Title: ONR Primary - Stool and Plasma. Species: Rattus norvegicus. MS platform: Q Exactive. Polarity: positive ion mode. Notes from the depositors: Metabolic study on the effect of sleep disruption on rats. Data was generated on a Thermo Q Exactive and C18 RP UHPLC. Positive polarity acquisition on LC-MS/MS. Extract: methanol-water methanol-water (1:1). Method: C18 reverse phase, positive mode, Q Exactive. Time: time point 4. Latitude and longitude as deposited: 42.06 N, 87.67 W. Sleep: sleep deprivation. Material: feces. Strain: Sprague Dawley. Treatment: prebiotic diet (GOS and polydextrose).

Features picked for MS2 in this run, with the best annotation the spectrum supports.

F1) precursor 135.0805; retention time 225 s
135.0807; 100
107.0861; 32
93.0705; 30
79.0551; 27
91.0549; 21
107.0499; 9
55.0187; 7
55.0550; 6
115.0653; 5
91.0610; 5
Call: The ion is C9H11O+. (p = 1.00).
Possible structures for C9H12O2 [M+H-H2O]+ (probability): 3a-hydroxy-5,6,7,7a-tetrahydro-4H-inden-1-one, O=C1C=CC2(O)CCCCC12 (5%); 7-hydroxy-3a,4,5,6,7,7a-hexahydroinden-1-one, O=C1C=CC2CCCC(O)C12 (3%); 3-(cyclohexen-1-yl)prop-2-enoic acid, O=C(O)C=CC1=CCCCC1 (3%); other (89%)
Peak formulas, by exact mass: 135.0807 = precursor; 107.0861 = C8H11+ loss of CO; 107.0499 = C7H7O+ loss of C2H4; 93.0705 = C7H9+ loss of C2H2O; 91.0549 = C7H7+ loss of C2H4O; 79.0551 = C6H7+ loss of C3H4O; 55.0550 = C4H7+ loss of C5H4O; 55.0187 = C3H3O+ loss of C6H8

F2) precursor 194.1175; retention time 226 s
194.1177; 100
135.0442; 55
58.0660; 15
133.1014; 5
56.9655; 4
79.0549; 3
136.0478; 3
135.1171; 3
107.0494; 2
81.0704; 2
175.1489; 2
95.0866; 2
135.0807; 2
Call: The ion is C11H16NO2+. (p = 1.00).
Possible structures for C11H16NO2 [M]+ (probability): (4-carboxyphenyl)methyl-trimethylazanium, C[N+](C)(C)Cc1ccc(C(=O)O)cc1 (30%); other (70%)
Peak formulas, by exact mass: 194.1177 = precursor; 135.1171 = C10H15+ loss of CHNO2; 135.0442 = C8H7O2+ loss of C3H9N; 133.1014 = C10H13+ loss of CH3NO2; 107.0494 = C7H7O+ loss of C4H9NO; 81.0704 = C6H9+ loss of C5H7NO2; 79.0549 = C6H7+ loss of C5H9NO2; 58.0660 = C3H8N+ loss of C8H8O2

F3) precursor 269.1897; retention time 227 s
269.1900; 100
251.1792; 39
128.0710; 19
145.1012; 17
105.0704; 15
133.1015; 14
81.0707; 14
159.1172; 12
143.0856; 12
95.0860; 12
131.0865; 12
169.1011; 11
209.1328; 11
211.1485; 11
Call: The ion is C19H25O+. (p = 1.00).
Possible structures (probability): CC12C=CC(O)CC1=CCC1C2CCC2(C)C(=O)CCC12 as [M+H-H2O]+ (19%); CC12CCC3C(=CC=C4C=CCCC43C)C1CCC2=O as [M+H]+ (7%); 7a hydroxy dhea, CC12CCC3C(C(O)C=C4CC(O)CCC43C)C1CCC2=O as [M+H-2H2O]+ (6%); other (68%)
Peak formulas, by exact mass: 269.1900 = precursor; 251.1792 = C19H23+ loss of H2O; 211.1485 = C16H19+ loss of C3H6O; 209.1328 = C16H17+ loss of C3H8O; 169.1011 = C13H13+ loss of C6H12O; 159.1172 = C12H15+ loss of C7H10O; 145.1012 = C11H13+ loss of C8H12O; 143.0856 = C11H11+ loss of C8H14O; 133.1015 = C10H13+ loss of C9H12O; 131.0865 = C10H11+ loss of C9H14O; 105.0704 = C8H9+ loss of C11H16O; 95.0860 = C7H11+ loss of C12H14O; 81.0707 = C6H9+ loss of C13H16O

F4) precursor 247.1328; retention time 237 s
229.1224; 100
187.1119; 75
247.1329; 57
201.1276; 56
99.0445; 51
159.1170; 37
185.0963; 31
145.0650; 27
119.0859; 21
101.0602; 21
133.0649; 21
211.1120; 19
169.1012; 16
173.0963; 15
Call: The ion is C15H19O3+. (p = 1.00).
Peak formulas, by exact mass: 247.1329 = precursor; 229.1224 = C15H17O2+ loss of H2O; 211.1120 = C15H15O+ loss of 2 H2O; 201.1276 = C14H17O+ loss of CH2O2; 187.1119 = C13H15O+ loss of C2H4O2; 185.0963 = C13H13O+ loss of C2H6O2; 173.0963 = C12H13O+ loss of C3H6O2; 169.1012 = C13H13+ loss of C2H6O3; 159.1170 = C12H15+ loss of C3H4O3; 145.0650 = C10H9O+ loss of C5H10O2; 133.0649 = C9H9O+ loss of C6H10O2; 119.0859 = C9H11+ loss of C6H8O3; 101.0602 = C5H9O2+ loss of C10H10O; 99.0445 = C5H7O2+ loss of C10H12O

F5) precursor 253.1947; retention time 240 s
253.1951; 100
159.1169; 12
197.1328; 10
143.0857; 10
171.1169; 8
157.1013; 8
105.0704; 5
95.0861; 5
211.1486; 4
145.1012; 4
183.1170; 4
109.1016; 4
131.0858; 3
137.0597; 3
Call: The ion is C19H25+. (p = 1.00).
Possible structures (probability): Dehydroepiandrosterone, CC12CCC3C(CC=C4CC(O)CCC43C)C1CCC2=O as [M+H-2H2O]+ (22%); Cc1ccc2c(c1)C(O)CC1C2CCC2(C)CCCC12 as [M+H-H2O]+ (3%); other (75%)
Peak formulas, by exact mass: 253.1951 = precursor; 211.1486 = C16H19+ loss of C3H6; 197.1328 = C15H17+ loss of C4H8; 183.1170 = C14H15+ loss of C5H10; 171.1169 = C13H15+ loss of C6H10; 159.1169 = C12H15+ loss of C7H10; 157.1013 = C12H13+ loss of C7H12; 145.1012 = C11H13+ loss of C8H12; 143.0857 = C11H11+ loss of C8H14; 131.0858 = C10H11+ loss of C9H14; 109.1016 = C8H13+ loss of C11H12; 105.0704 = C8H9+ loss of C11H16; 95.0861 = C7H11+ loss of C12H14

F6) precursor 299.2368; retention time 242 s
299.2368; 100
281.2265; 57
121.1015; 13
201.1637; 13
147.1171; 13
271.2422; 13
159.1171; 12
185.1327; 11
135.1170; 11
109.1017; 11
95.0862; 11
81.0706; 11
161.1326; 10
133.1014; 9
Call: The ion is C21H31O+. (p = 1.00).
Peak formulas, by exact mass: 299.2368 = precursor; 281.2265 = C21H29+ loss of H2O; 271.2422 = C20H31+ loss of CO; 201.1637 = C15H21+ loss of C6H10O; 185.1327 = C14H17+ loss of C7H14O; 161.1326 = C12H17+ loss of C9H14O; 159.1171 = C12H15+ loss of C9H16O; 147.1171 = C11H15+ loss of C10H16O; 135.1170 = C10H15+ loss of C11H16O; 133.1014 = C10H13+ loss of C11H18O; 121.1015 = C9H13+ loss of C12H18O; 109.1017 = C8H13+ loss of C13H18O; 95.0862 = C7H11+; 81.0706 = C6H9+

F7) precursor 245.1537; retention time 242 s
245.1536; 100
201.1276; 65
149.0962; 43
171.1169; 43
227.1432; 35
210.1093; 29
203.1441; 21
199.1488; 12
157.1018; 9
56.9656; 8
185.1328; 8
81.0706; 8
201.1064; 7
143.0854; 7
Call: The ion is C16H21O2+. (p = 1.00).
Peak formulas, by exact mass: 245.1536 = precursor; 227.1432 = C16H19O+ loss of H2O; 203.1441 = C14H19O+ loss of C2H2O; 201.1276 = C14H17O+ loss of C2H4O; 199.1488 = C15H19+ loss of CH2O2; 185.1328 = C14H17+ loss of C2H4O2; 171.1169 = C13H15+ loss of C3H6O2; 157.1018 = C12H13+ loss of C4H8O2; 149.0962 = C10H13O+ loss of C6H8O; 143.0854 = C11H11+ loss of C5H10O2; 81.0706 = C6H9+ loss of C10H12O2

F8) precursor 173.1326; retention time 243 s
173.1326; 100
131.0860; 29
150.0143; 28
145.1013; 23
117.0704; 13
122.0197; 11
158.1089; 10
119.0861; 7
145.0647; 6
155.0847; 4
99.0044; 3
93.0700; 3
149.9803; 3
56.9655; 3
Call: The ion is C13H17+. (p = 1.00).
Possible structures (probability): 4,6,7-trimethyl-1,2,3,4-tetrahydronaphthalen-1-ol, Cc1cc2c(cc1C)C(O)CCC2C as [M+H-H2O]+ (5%); 2,2,4,7-tetramethyl-1,3-dihydroinden-1-ol, Cc1ccc(C)c2c1CC(C)(C)C2O as [M+H-H2O]+ (4%); 1,1,6-Trimethyl-1,2-dihydronaphthalene, Cc1ccc2c(c1)C=CCC2(C)C as [M+H]+ (3%); other (88%)
Peak formulas, by exact mass: 173.1326 = precursor; 158.1089 = C12H14+•; 145.1013 = C11H13+ loss of C2H4; 131.0860 = C10H11+ loss of C3H6; 119.0861 = C9H11+ loss of C4H6; 117.0704 = C9H9+ loss of C4H8; 93.0700 = C7H9+ loss of C6H8

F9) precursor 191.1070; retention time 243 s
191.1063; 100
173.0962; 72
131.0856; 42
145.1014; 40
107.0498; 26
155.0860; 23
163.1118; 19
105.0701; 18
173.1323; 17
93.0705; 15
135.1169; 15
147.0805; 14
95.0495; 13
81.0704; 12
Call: The ion is C12H15O2+. (p = 1.00).
Possible structures (probability): CCC=Cc1oc(O)c2c1CCC=C2 as [M+H]+ (9%); O=C1CC2CCC(=O)C2CC=CCCO1 as [M+H-H2O]+ (5%); O=C(O)CCCCCCC1=CC=CC1=O as [M+H-H2O]+ (in silico) (4%); other (82%)
Peak formulas, by exact mass: 191.1063 = precursor; 173.0962 = C12H13O+ loss of H2O; 163.1118 = C11H15O+ loss of CO; 155.0860 = C12H11+ loss of 2 H2O; 147.0805 = C10H11O+ loss of C2H4O; 145.1014 = C11H13+ loss of CH2O2; 135.1169 = C10H15+ loss of C2O2; 131.0856 = C10H11+ loss of C2H4O2; 107.0498 = C7H7O+ loss of C5H8O; 105.0701 = C8H9+ loss of C4H6O2; 95.0495 = C6H7O+ loss of C6H8O; 93.0705 = C7H9+ loss of C5H6O2; 81.0704 = C6H9+ loss of C6H6O2

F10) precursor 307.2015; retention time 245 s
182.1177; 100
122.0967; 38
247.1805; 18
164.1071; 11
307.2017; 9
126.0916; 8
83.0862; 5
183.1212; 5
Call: Tentative composition C17H27N2O3+. (p = 0.51).
Peak formulas, by exact mass: 307.2017 = precursor; 247.1805 = C15H23N2O+ loss of C2H4O2; 182.1177 = C10H16NO2+ loss of C7H11NO; 164.1071 = C10H14NO+ loss of C7H13NO2; 126.0916 = C7H12NO+ loss of C10H15NO2; 122.0967 = C8H12N+ loss of C9H15NO3; 83.0862 = C6H11+

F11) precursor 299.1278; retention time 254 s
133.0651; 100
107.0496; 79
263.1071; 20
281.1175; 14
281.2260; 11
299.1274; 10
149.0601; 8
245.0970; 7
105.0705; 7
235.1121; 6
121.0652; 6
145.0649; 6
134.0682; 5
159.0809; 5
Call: Level 2: Enterolactone | C18H18O4 | [M+H]+ | O=C1OCC(Cc2cccc(O)c2)C1Cc1cccc(O)c1.
Peak formulas, by exact mass: 299.1274 = precursor; 281.1175 = C18H17O3+ loss of H2O; 263.1071 = C18H15O2+ loss of 2 H2O; 245.0970 = C18H13O+ loss of 3 H2O; 235.1121 = C17H15O+ loss of CH2O2 + H2O; 159.0809 = C11H11O+ loss of C7H8O3; 149.0601 = C9H9O2+ loss of C9H10O2; 145.0649 = C10H9O+ loss of C8H10O3; 133.0651 = C9H9O+ loss of C9H10O3; 121.0652 = C8H9O+ loss of C10H10O3; 107.0496 = C7H7O+ (piece *Cc1cccc(O)c1); 105.0705 = C8H9+ loss of C10H10O4

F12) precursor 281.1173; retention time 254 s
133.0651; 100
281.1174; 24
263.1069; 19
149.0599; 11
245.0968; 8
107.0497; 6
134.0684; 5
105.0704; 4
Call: The ion is C18H17O3+. (p = 0.98).
Possible structures for C18H18O4 [M+H-H2O]+ (probability): Enterolactone, O=C1OCC(Cc2cccc(O)c2)C1Cc1cccc(O)c1 (30%); other (70%)
Peak formulas, by exact mass: 281.1174 = precursor; 263.1069 = C18H15O2+ loss of H2O; 245.0968 = C18H13O+ loss of 2 H2O; 149.0599 = C9H9O2+ loss of C9H8O; 133.0651 = C9H9O+ loss of C9H8O2; 107.0497 = C7H7O+ loss of C11H10O2; 105.0704 = C8H9+ loss of C10H8O3

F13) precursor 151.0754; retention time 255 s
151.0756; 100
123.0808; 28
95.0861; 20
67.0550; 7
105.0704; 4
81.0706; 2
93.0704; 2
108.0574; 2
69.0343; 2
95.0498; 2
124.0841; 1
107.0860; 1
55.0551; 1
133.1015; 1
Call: Level 3: related to the [M+H]+ ion of 4-Methylcatechol, Cc1ccc(O)c(O)c1, with +C2H2 (+26.0157 Da). Likely C9H10O2, observed as [M+H]+. Suggests C2H2 more (two carbons and a double bond). Treat the relationship as a lead only.
Peak formulas, by exact mass: 151.0756 = precursor; 123.0808 = C8H11O+ loss of CO; 107.0860 = C8H11+ loss of CO2; 105.0704 = C8H9+ loss of CH2O2; 95.0861 = C7H11+ loss of C2O2; 95.0498 = C6H7O+ loss of C3H4O; 93.0704 = C7H9+ loss of C2H2O2; 81.0706 = C6H9+ loss of C3H2O2; 69.0343 = C4H5O+ loss of C5H6O; 67.0550 = C5H7+ loss of C4H4O2; 55.0551 = C4H7+ loss of C5H4O2

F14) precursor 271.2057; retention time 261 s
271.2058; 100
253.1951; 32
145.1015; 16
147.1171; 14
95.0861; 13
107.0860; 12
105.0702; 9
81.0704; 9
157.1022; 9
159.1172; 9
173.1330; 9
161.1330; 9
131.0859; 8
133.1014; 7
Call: The ion is C19H27O+. (p = 1.00).
Peak formulas, by exact mass: 271.2058 = precursor; 253.1951 = C19H25+ loss of H2O; 173.1330 = C13H17+ loss of C6H10O; 161.1330 = C12H17+ loss of C7H10O; 159.1172 = C12H15+ loss of C7H12O; 157.1022 = C12H13+ loss of C7H14O; 147.1171 = C11H15+ loss of C8H12O; 145.1015 = C11H13+ loss of C8H14O; 133.1014 = C10H13+ loss of C9H14O; 131.0859 = C10H11+ loss of C9H16O; 107.0860 = C8H11+ loss of C11H16O; 105.0702 = C8H9+ loss of C11H18O; 95.0861 = C7H11+ loss of C12H16O; 81.0704 = C6H9+ loss of C13H18O

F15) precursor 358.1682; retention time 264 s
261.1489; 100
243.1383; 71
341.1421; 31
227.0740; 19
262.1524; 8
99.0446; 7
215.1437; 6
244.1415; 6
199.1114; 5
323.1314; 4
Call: The ion is C17H28NO5S+. (p = 0.97).
Peak formulas, by exact mass: 341.1421 = C17H25O5S+ loss of NH3; 261.1489 = C16H21O3+ loss of CH7NO2S; 243.1383 = C16H19O2+ loss of CH9NO3S; 227.0740 = C11H15O3S+ loss of C6H13NO2; 215.1437 = C15H19O+ loss of C2H9NO4S; 199.1114 = C14H15O+ loss of C3H13NO4S; 99.0446 = C5H7O2+

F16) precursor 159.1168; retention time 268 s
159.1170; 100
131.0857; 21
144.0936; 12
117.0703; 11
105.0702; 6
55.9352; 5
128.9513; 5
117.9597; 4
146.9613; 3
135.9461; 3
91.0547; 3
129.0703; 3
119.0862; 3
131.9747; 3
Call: The ion is C12H15+. (p = 1.00).
Possible structures for C12H16O [M+H-H2O]+ (probability): 4,6-dimethyl-1,2,3,4-tetrahydronaphthalen-1-ol, Cc1ccc2c(c1)C(C)CCC2O (9%); 1,6-dimethyl-3,4-dihydro-2H-naphthalen-1-ol, Cc1ccc2c(c1)CCCC2(C)O (9%); 4,5-dimethyl-1,2,3,4-tetrahydronaphthalen-1-ol, Cc1cccc2c1C(C)CCC2O (5%); 2,2,5-trimethyl-1,3-dihydroinden-1-ol, Cc1ccc2c(c1)CC(C)(C)C2O (3%); other (74%)
Peak formulas, by exact mass: 159.1170 = precursor; 144.0936 = C11H12+•; 131.0857 = C10H11+ loss of C2H4; 129.0703 = C10H9+ loss of C2H6; 119.0862 = C9H11+ loss of C3H4; 117.0703 = C9H9+ loss of C3H6; 105.0702 = C8H9+ loss of C4H6; 91.0547 = C7H7+ loss of C5H8

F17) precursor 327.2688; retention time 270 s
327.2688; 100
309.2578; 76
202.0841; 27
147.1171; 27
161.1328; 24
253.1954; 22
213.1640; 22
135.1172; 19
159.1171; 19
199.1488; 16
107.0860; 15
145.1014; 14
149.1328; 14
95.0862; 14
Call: The ion is C23H35O+. (p = 1.00).
Possible structures for C23H34O [M+H]+ (probability): C=C1C=CCC23CCC4C(CCC5CC(O)CCC54C)C2CCC13 (7%); C#CC(C)C1CCC2C3CC=C4CC(O)CCC4(C)C3CCC12C (6%); CC1CC(O)CC2CCC3=C4CCC5CCCCC5C4=CCC3C12 (3%); other (84%)
Peak formulas, by exact mass: 327.2688 = precursor; 309.2578 = C23H33+ loss of H2O; 253.1954 = C19H25+ loss of C4H10O; 213.1640 = C16H21+ loss of C7H14O; 199.1488 = C15H19+ loss of C8H16O; 161.1328 = C12H17+ loss of C11H18O; 159.1171 = C12H15+ loss of C11H20O; 149.1328 = C11H17+ loss of C12H18O; 147.1171 = C11H15+ loss of C12H20O; 145.1014 = C11H13+ loss of C12H22O; 135.1172 = C10H15+ loss of C13H20O; 107.0860 = C8H11+; 95.0862 = C7H11+

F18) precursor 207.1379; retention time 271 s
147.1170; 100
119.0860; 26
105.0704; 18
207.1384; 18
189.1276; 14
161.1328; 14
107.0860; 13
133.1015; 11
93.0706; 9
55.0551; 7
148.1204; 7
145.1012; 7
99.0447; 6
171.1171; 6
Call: The ion is C13H19O2+. (p = 1.00).
Peak formulas, by exact mass: 207.1384 = precursor; 189.1276 = C13H17O+ loss of H2O; 171.1171 = C13H15+ loss of 2 H2O; 161.1328 = C12H17+ loss of CH2O2; 147.1170 = C11H15+ loss of C2H4O2; 145.1012 = C11H13+ loss of C2H6O2; 133.1015 = C10H13+ loss of C3H6O2; 119.0860 = C9H11+ loss of C4H8O2; 107.0860 = C8H11+ loss of C5H8O2; 105.0704 = C8H9+ loss of C5H10O2; 99.0447 = C5H7O2+ loss of C8H12; 93.0706 = C7H9+ loss of C6H10O2; 55.0551 = C4H7+ loss of C9H12O2

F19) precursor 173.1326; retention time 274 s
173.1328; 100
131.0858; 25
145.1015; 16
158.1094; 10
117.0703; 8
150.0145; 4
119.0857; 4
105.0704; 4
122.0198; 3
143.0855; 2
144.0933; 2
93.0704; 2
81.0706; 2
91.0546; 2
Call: The ion is C13H17+. (p = 1.00).
Peak formulas, by exact mass: 173.1328 = precursor; 158.1094 = C12H14+•; 145.1015 = C11H13+ loss of C2H4; 143.0855 = C11H11+ loss of C2H6; 131.0858 = C10H11+ loss of C3H6; 119.0857 = C9H11+ loss of C4H6; 117.0703 = C9H9+ loss of C4H8; 105.0704 = C8H9+ loss of C5H8; 93.0704 = C7H9+ loss of C6H8; 91.0546 = C7H7+ loss of C6H10; 81.0706 = C6H9+ loss of C7H8

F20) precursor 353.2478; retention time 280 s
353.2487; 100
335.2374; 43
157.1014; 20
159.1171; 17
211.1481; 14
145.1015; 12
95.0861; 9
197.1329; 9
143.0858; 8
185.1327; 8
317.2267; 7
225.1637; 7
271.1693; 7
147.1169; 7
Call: The ion is C24H33O2+. Class: Steroids and steroid derivatives. (p = 0.99).
Peak formulas, by exact mass: 353.2487 = precursor; 335.2374 = C24H31O+ loss of H2O; 317.2267 = C24H29+ loss of 2 H2O; 271.1693 = C18H23O2+ loss of C6H10; 225.1637 = C17H21+ loss of C7H12O2; 211.1481 = C16H19+ loss of C8H14O2; 197.1329 = C15H17+ loss of C9H16O2; 185.1327 = C14H17+ loss of C10H16O2; 159.1171 = C12H15+ loss of C12H18O2; 157.1014 = C12H13+ loss of C12H20O2; 147.1169 = C11H15+; 145.1015 = C11H13+; 143.0858 = C11H11+; 95.0861 = C7H11+

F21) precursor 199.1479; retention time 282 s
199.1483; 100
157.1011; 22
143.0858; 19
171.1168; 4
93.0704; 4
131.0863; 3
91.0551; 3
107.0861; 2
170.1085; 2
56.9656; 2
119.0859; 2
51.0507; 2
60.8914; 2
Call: The ion is C15H19+. (p = 1.00).
Peak formulas, by exact mass: 199.1483 = precursor; 171.1168 = C13H15+ loss of C2H4; 170.1085 = C13H14+•; 157.1011 = C12H13+ loss of C3H6; 143.0858 = C11H11+ loss of C4H8; 131.0863 = C10H11+ loss of C5H8; 119.0859 = C9H11+ loss of C6H8; 107.0861 = C8H11+ loss of C7H8; 93.0704 = C7H9+ loss of C8H10; 91.0551 = C7H7+ loss of C8H12

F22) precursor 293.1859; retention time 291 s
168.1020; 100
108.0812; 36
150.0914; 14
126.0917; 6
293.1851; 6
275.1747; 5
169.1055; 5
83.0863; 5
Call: The ion is C16H25N2O3+. (p = 0.98).
Peak formulas, by exact mass: 293.1851 = precursor; 168.1020 = C9H14NO2+ loss of C7H11NO; 150.0914 = C9H12NO+ loss of C7H13NO2; 126.0917 = C7H12NO+ loss of C9H13NO2; 108.0812 = C7H10N+ loss of C9H15NO3; 83.0863 = C6H11+

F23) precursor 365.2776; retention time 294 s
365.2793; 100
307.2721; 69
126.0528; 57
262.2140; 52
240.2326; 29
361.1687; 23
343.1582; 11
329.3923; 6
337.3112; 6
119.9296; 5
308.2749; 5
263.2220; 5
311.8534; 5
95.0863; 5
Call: Lauramidopropyl betaine, CCCCCCCCCCCC(=O)NCCC[N+](C)(C)CC(=O)[O-] or a close isomer (C19H38N2O3, [M+Na]+). Class: Carboxylic acids and derivatives. (p = 0.90).
Possible structures for C19H38N2O3 [M+Na]+ (probability): Lauramidopropyl betaine, CCCCCCCCCCCC(=O)NCCC[N+](C)(C)CC(=O)[O-] (90%); other (10%)
Peak formulas, by exact mass: 365.2793 = precursor; 307.2721 = C17H36N2NaO+ loss of C2H2O2; 262.2140 = C15H29NNaO+ loss of C4H9NO2; 240.2326 = C15H30NO+ loss of C4H8NNaO2; 126.0528 = C4H9NNaO2+; 95.0863 = C7H11+

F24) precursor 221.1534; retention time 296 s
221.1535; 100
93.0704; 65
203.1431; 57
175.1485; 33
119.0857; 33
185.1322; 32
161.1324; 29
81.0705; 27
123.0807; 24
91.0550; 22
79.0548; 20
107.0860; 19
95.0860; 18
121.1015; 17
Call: The ion is C14H21O2+. (p = 1.00).
Peak formulas, by exact mass: 221.1535 = precursor; 203.1431 = C14H19O+ loss of H2O; 185.1322 = C14H17+ loss of 2 H2O; 175.1485 = C13H19+ loss of CH2O2; 161.1324 = C12H17+ loss of C2H4O2; 123.0807 = C8H11O+ loss of C6H10O; 121.1015 = C9H13+ loss of C5H8O2; 119.0857 = C9H11+ loss of C5H10O2; 107.0860 = C8H11+ loss of C6H10O2; 95.0860 = C7H11+ loss of C7H10O2; 93.0704 = C7H9+ loss of C7H12O2; 91.0550 = C7H7+ loss of C7H14O2; 81.0705 = C6H9+ loss of C8H12O2; 79.0548 = C6H7+ loss of C8H14O2

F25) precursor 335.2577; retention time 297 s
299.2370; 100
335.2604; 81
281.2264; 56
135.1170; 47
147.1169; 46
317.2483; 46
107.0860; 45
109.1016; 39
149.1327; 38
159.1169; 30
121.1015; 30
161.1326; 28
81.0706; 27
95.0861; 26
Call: Formula C21H34O3, ion [M+H]+. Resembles 11-Keto-pregnanediol (CC(O)C1CCC2C3CCC4CC(O)CCC4(C)C3C(=O)CC12C) but not peak for peak; possibly an isomer.
Peak formulas, by exact mass: 335.2604 = precursor; 317.2483 = C21H33O2+ loss of H2O; 299.2370 = C21H31O+ loss of 2 H2O; 281.2264 = C21H29+ loss of 3 H2O; 161.1326 = C12H17+ loss of C9H18O3; 159.1169 = C12H15+ loss of C9H20O3; 149.1327 = C11H17+ loss of C10H18O3; 147.1169 = C11H15+ loss of C10H20O3; 135.1170 = C10H15+; 121.1015 = C9H13+; 109.1016 = C8H13+; 107.0860 = C8H11+; 95.0861 = C7H11+

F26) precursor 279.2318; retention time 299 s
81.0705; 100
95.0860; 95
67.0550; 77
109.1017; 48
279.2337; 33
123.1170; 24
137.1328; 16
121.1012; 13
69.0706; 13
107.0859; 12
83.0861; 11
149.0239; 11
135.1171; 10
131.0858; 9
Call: The ion is C18H31O2+. (p = 1.00).
Peak formulas, by exact mass: 279.2337 = precursor; 137.1328 = C10H17+ loss of C8H14O2; 135.1171 = C10H15+ loss of C8H16O2; 131.0858 = C10H11+ loss of C8H20O2; 123.1170 = C9H15+ loss of C9H16O2; 121.1012 = C9H13+ loss of C9H18O2; 109.1017 = C8H13+ loss of C10H18O2; 107.0859 = C8H11+ loss of C10H20O2; 95.0860 = C7H11+ loss of C11H20O2; 83.0861 = C6H11+ loss of C12H20O2; 81.0705 = C6H9+ loss of C12H22O2; 69.0706 = C5H9+; 67.0550 = C5H7+

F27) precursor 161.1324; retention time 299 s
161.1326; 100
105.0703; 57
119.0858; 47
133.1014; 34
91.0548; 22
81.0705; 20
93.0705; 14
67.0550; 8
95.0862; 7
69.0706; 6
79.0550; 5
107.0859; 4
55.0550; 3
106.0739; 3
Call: The ion is C12H17+. (p = 0.99).
Peak formulas, by exact mass: 161.1326 = precursor; 133.1014 = C10H13+ loss of C2H4; 119.0858 = C9H11+ loss of C3H6; 107.0859 = C8H11+ loss of C4H6; 105.0703 = C8H9+ loss of C4H8; 95.0862 = C7H11+ loss of C5H6; 93.0705 = C7H9+ loss of C5H8; 91.0548 = C7H7+ loss of C5H10; 81.0705 = C6H9+ loss of C6H8; 79.0550 = C6H7+ loss of C6H10; 69.0706 = C5H9+ loss of C7H8; 67.0550 = C5H7+ loss of C7H10; 55.0550 = C4H7+ loss of C8H10

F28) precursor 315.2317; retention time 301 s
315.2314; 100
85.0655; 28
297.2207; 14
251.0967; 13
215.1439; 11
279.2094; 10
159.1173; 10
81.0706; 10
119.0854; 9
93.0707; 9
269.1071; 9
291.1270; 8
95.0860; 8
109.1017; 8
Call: The ion is C21H31O2+. (p = 1.00).
Possible structures (probability): Alfaxalone, CC(=O)C1CCC2C3CCC4CC(O)CCC4(C)C3C(=O)CC12C as [M+H-H2O]+ (30%); 16-Dehydropregnenolone, CC(=O)C1=CCC2C3CC=C4CC(O)CCC4(C)C3CCC12C as [M+H]+ (13%); CC(=O)C1CCC2C3CCC4C=CCCC4(C)C3C(=O)CC12C as [M+H]+ (6%); other (51%)
Peak formulas, by exact mass: 315.2314 = precursor; 215.1439 = C15H19O+ loss of C6H12O; 159.1173 = C12H15+ loss of C9H16O2; 119.0854 = C9H11+ loss of C12H20O2; 109.1017 = C8H13+; 95.0860 = C7H11+; 93.0707 = C7H9+; 85.0655 = C5H9O+; 81.0706 = C6H9+

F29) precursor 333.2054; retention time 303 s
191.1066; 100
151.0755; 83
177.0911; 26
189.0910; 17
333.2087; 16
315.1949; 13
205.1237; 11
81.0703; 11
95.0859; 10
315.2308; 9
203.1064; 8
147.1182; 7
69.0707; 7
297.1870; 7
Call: The ion is C20H29O4+. (p = 1.00).
Peak formulas, by exact mass: 333.2087 = precursor; 205.1237 = C13H17O2+ loss of C7H12O2; 203.1064 = C13H15O2+ loss of C7H14O2; 191.1066 = C12H15O2+ loss of C8H14O2; 189.0910 = C12H13O2+ loss of C8H16O2; 177.0911 = C11H13O2+ loss of C9H16O2; 151.0755 = C9H11O2+ loss of C11H18O2; 95.0859 = C7H11+; 81.0703 = C6H9+; 69.0707 = C5H9+

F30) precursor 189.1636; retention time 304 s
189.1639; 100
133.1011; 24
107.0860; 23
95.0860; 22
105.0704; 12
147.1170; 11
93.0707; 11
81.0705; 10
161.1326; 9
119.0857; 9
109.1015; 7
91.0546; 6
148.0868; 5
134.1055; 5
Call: The ion is C14H21+. (p = 1.00).
Peak formulas, by exact mass: 189.1639 = precursor; 161.1326 = C12H17+ loss of C2H4; 147.1170 = C11H15+ loss of C3H6; 133.1011 = C10H13+ loss of C4H8; 119.0857 = C9H11+ loss of C5H10; 109.1015 = C8H13+ loss of C6H8; 107.0860 = C8H11+ loss of C6H10; 105.0704 = C8H9+ loss of C6H12; 95.0860 = C7H11+ loss of C7H10; 93.0707 = C7H9+ loss of C7H12; 91.0546 = C7H7+ loss of C7H14; 81.0705 = C6H9+ loss of C8H12
